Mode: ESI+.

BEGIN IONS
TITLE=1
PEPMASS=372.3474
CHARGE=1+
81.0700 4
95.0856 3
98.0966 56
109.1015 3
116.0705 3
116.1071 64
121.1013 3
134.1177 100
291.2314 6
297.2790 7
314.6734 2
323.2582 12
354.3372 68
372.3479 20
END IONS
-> Likely formula C22H45NO3 ([M+H]+, ion C22H46NO3+). Estimated probability 0.99. RT = 11.0 min.
Assigned peaks: 81.0700 C6H9+; 98.0966 C6H12N+; 116.1071 C6H14NO+; 134.1177 C6H16NO2+; 297.2790 C19H37O2+; 354.3372 C22H44NO2+; 372.3479 C22H46NO3+ (precursor)
Possible structures for C22H45NO3 [M+H]+ (probability): N,N-bis(2-hydroxypropyl)hexadecanamide, CCCCCCCCCCCCCCCC(=O)N(CC(C)O)CC(C)O: 0.47; other: 0.53

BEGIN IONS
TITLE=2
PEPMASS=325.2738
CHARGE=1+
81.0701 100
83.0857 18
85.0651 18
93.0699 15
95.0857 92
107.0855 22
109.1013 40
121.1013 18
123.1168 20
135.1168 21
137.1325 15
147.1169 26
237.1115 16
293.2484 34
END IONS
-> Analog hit: FA 18:3 ethyl ester | [M+H]+ | delta +18.0106 | +H2O. That gives C20H37O3+. The scaffold is a hypothesis. RT = 11.0 min.
Assigned peaks: 81.0701 C6H9+; 83.0857 C6H11+; 85.0651 C5H9O+; 93.0699 C7H9+; 95.0857 C7H11+; 107.0855 C8H11+; 109.1013 C8H13+; 121.1013 C9H13+; 123.1168 C9H15+; 135.1168 C10H15+; 137.1325 C10H17+; 147.1169 C11H15+

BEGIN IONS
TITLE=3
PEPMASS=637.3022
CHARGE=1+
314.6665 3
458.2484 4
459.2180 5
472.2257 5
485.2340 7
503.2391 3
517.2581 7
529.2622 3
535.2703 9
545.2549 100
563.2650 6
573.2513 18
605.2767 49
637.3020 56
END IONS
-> Likely formula C37H40N4O6 ([M+H]+, ion C37H41N4O6+). Likely class: Tetrapyrroles and derivatives. Estimated probability 0.99. RT = 11.6 min.
Assigned peaks: 458.2484 C33H32NO+; 517.2581 C32H37O6+; 535.2703 C33H35N4O3+; 545.2549 C34H33N4O3+; 563.2650 C34H35N4O4+; 573.2513 C35H33N4O4+; 605.2767 C36H37N4O5+; 637.3020 C37H41N4O6+ (precursor)
Possible structures for C37H40N4O6 [M+H]+ (probability): C=Cc1c(C)c2cc3nc(c(CC(=O)OC)c4nc(cc5[nH]c(cc1[nH]2)c(C)c5CC)C(C)=C4C(=O)OC)C(=CCC(=O)OC)C3C: 0.26; C=Cc1c(C)c2cc3nc(c(CCC(=O)OC)c4nc(cc5[nH]c(cc1[nH]2)c(C)c5CC)C(C)=C4C(=O)OC)C(CCC(=O)O)=C3C: 0.03; other: 0.71

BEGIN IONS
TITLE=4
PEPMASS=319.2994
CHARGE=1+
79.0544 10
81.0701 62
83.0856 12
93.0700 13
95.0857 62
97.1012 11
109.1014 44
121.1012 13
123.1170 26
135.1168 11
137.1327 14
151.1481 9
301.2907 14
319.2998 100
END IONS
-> Ion formula C22H39O+; adduct and structure open. Likely class: Fatty Acyls. Estimated probability 1.00. RT = 11.8 min.
Assigned peaks: 79.0544 C6H7+; 81.0701 C6H9+; 83.0856 C6H11+; 93.0700 C7H9+; 95.0857 C7H11+; 97.1012 C7H13+; 109.1014 C8H13+; 121.1012 C9H13+; 123.1170 C9H15+; 135.1168 C10H15+; 137.1327 C10H17+; 151.1481 C11H19+; 319.2998 C22H39O+ (precursor)

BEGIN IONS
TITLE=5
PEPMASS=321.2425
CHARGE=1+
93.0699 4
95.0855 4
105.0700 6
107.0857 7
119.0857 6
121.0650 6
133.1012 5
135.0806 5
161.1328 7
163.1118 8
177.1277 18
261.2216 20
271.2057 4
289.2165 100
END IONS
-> Ion formula C20H33O3+; adduct and structure open. Estimated probability 1.00. RT = 10.8 min.
Assigned peaks: 105.0700 C8H9+; 107.0857 C8H11+; 119.0857 C9H11+; 121.0650 C8H9O+; 133.1012 C10H13+; 135.0806 C9H11O+; 161.1328 C12H17+; 163.1118 C11H15O+; 177.1277 C12H17O+; 261.2216 C18H29O+; 271.2057 C19H27O+; 289.2165 C19H29O2+

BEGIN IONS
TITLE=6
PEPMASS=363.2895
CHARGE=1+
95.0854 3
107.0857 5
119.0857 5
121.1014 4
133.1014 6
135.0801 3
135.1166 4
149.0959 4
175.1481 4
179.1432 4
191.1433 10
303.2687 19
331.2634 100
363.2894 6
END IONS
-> Ion formula C23H39O3+; adduct and structure open. Estimated probability 1.00. RT = 11.1 min.
Assigned peaks: 107.0857 C8H11+; 119.0857 C9H11+; 121.1014 C9H13+; 133.1014 C10H13+; 135.1166 C10H15+; 175.1481 C13H19+; 191.1433 C13H19O+; 303.2687 C21H35O+; 331.2634 C22H35O2+; 363.2894 C23H39O3+ (precursor)

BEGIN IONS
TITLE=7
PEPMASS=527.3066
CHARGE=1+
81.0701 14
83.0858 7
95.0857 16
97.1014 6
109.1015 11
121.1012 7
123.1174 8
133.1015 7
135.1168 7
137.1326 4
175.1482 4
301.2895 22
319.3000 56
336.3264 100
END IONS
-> Formula only (level 4): C23H41F3N4O6, [M+H]+. RT = 11.1 min.
Assigned peaks: 81.0701 C6H9+; 83.0858 C6H11+; 95.0857 C7H11+; 97.1014 C7H13+; 109.1015 C8H13+; 121.1012 C9H13+; 123.1174 C9H15+; 135.1168 C10H15+; 336.3264 C22H42NO+

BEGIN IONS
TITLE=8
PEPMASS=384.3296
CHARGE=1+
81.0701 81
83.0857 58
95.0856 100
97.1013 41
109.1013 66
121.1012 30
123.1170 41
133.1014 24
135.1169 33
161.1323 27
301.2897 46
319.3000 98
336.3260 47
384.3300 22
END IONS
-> Likely formula C23H45NOS ([M+H]+, ion C23H46NOS+). Estimated probability 0.85. RT = 11.0 min.
Assigned peaks: 81.0701 C6H9+; 83.0857 C6H11+; 95.0856 C7H11+; 97.1013 C7H13+; 109.1013 C8H13+; 121.1012 C9H13+; 123.1170 C9H15+; 133.1014 C10H13+; 135.1169 C10H15+; 161.1323 C12H17+; 301.2897 C22H37+; 319.3000 C22H39O+; 336.3260 C22H42NO+; 384.3300 C23H46NOS+ (precursor)

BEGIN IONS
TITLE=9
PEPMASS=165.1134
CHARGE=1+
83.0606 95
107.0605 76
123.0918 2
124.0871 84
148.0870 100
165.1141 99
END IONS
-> Ion formula C8H13N4+; adduct and structure open. Estimated probability 1.00. RT = 13.0 min.
Assigned peaks: 83.0606 C4H7N2+; 107.0605 C6H7N2+; 124.0871 C6H10N3+; 148.0870 C8H10N3+; 165.1141 C8H13N4+ (precursor)

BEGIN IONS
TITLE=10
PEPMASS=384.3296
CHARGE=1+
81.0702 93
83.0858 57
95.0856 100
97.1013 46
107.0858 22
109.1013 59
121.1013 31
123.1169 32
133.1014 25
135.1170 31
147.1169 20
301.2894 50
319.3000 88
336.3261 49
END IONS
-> Likely formula C23H45NOS ([M+H]+, ion C23H46NOS+). Estimated probability 0.85. RT = 11.7 min.
Assigned peaks: 81.0702 C6H9+; 83.0858 C6H11+; 95.0856 C7H11+; 97.1013 C7H13+; 107.0858 C8H11+; 109.1013 C8H13+; 121.1013 C9H13+; 123.1169 C9H15+; 133.1014 C10H13+; 135.1170 C10H15+; 147.1169 C11H15+; 301.2894 C22H37+; 319.3000 C22H39O+; 336.3261 C22H42NO+

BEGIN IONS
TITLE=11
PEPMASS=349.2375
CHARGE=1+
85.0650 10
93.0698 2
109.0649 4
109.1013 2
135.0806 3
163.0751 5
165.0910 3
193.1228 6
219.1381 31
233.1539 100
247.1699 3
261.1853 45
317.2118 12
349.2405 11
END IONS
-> Ion formula C21H33O4+; adduct and structure open. Estimated probability 0.99. RT = 10.8 min.
Assigned peaks: 85.0650 C5H9O+; 109.0649 C7H9O+; 163.0751 C10H11O2+; 193.1228 C12H17O2+; 219.1381 C14H19O2+; 233.1539 C15H21O2+; 261.1853 C17H25O2+; 317.2118 C20H29O3+; 349.2405 C21H33O4+ (precursor)

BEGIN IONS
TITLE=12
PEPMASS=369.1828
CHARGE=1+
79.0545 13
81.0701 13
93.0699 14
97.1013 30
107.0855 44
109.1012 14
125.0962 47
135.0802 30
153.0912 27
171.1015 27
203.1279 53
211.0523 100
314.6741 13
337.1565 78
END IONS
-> Likely formula C20H29ClO4 ([M+H]+, ion C20H30ClO4+). Estimated probability 0.97. RT = 11.1 min.
Assigned peaks: 79.0545 C6H7+; 81.0701 C6H9+; 93.0699 C7H9+; 97.1013 C7H13+; 107.0855 C8H11+; 109.1012 C8H13+; 125.0962 C8H13O+; 135.0802 C9H11O+; 153.0912 C9H13O2+; 171.1015 C9H15O3+; 203.1279 C10H19O4+; 211.0523 C11H12ClO2+; 337.1565 C19H26ClO3+

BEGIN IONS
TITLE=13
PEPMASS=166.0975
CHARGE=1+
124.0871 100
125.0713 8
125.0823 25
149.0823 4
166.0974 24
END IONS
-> Likely formula C8H11N3O ([M+H]+, ion C8H12N3O+). Likely class: Organonitrogen compounds. Estimated probability 0.99. RT = 12.0 min.
Assigned peaks: 124.0871 C6H10N3+; 125.0713 C6H9N2O+; 166.0974 C8H12N3O+ (precursor)
Possible structures for C8H11N3O [M+H]+ (probability): N-(2,5-dimethylpyrimidin-4-yl)acetamide, CC(=O)Nc1nc(C)ncc1C (in silico): 0.08; N-(2,6-dimethylpyrimidin-4-yl)acetamide, CC(=O)Nc1cc(C)nc(C)n1 (in silico): 0.06; N-(4,6-dimethylpyrimidin-2-yl)acetamide, CC(=O)Nc1nc(C)cc(C)n1: 0.06; other: 0.80

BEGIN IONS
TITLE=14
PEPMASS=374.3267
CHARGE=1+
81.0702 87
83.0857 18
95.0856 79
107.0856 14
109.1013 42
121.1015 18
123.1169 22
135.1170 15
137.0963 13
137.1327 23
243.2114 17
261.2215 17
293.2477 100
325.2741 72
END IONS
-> Likely formula C21H40O4 ([M+NH4]+, ion C21H44NO4+). Likely class: Fatty Acyls. Estimated probability 0.98. RT = 11.0 min.
Assigned peaks: 81.0702 C6H9+; 83.0857 C6H11+; 95.0856 C7H11+; 107.0856 C8H11+; 109.1013 C8H13+; 121.1015 C9H13+; 123.1169 C9H15+; 135.1170 C10H15+; 137.0963 C9H13O+; 137.1327 C10H17+; 243.2114 C18H27+; 261.2215 C18H29O+; 293.2477 C19H33O2+; 325.2741 C20H37O3+

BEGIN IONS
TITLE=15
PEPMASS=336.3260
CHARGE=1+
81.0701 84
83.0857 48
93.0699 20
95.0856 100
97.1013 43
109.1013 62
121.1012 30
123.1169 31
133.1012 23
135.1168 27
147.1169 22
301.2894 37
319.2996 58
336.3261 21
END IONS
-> Ion formula C22H42NO+; adduct and structure open. Estimated probability 0.99. RT = 11.8 min.
Assigned peaks: 81.0701 C6H9+; 83.0857 C6H11+; 93.0699 C7H9+; 95.0856 C7H11+; 97.1013 C7H13+; 109.1013 C8H13+; 121.1012 C9H13+; 123.1169 C9H15+; 133.1012 C10H13+; 135.1168 C10H15+; 147.1169 C11H15+; 301.2894 C22H37+; 319.2996 C22H39O+; 336.3261 C22H42NO+ (precursor)

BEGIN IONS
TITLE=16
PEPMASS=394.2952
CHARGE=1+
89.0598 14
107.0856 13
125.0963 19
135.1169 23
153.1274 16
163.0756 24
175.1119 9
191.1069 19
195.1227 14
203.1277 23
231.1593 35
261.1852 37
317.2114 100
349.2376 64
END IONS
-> Ion formula C23H40NO4+; adduct and structure open. Estimated probability 0.93. RT = 11.0 min.
Assigned peaks: 107.0856 C8H11+; 125.0963 C8H13O+; 135.1169 C10H15+; 153.1274 C10H17O+; 163.0756 C10H11O2+; 175.1119 C12H15O+; 191.1069 C12H15O2+; 203.1277 C10H19O4+; 231.1593 C12H23O4+; 261.1852 C17H25O2+; 317.2114 C20H29O3+; 349.2376 C21H33O4+

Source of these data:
Source given for the study: Ocean Environmental Samples
Acquired on: Q Exactive
Method: Q Exactive LC-MS
Title: 220420 PlumesBlooms EnvMetabOrbi
Tags: Ocean
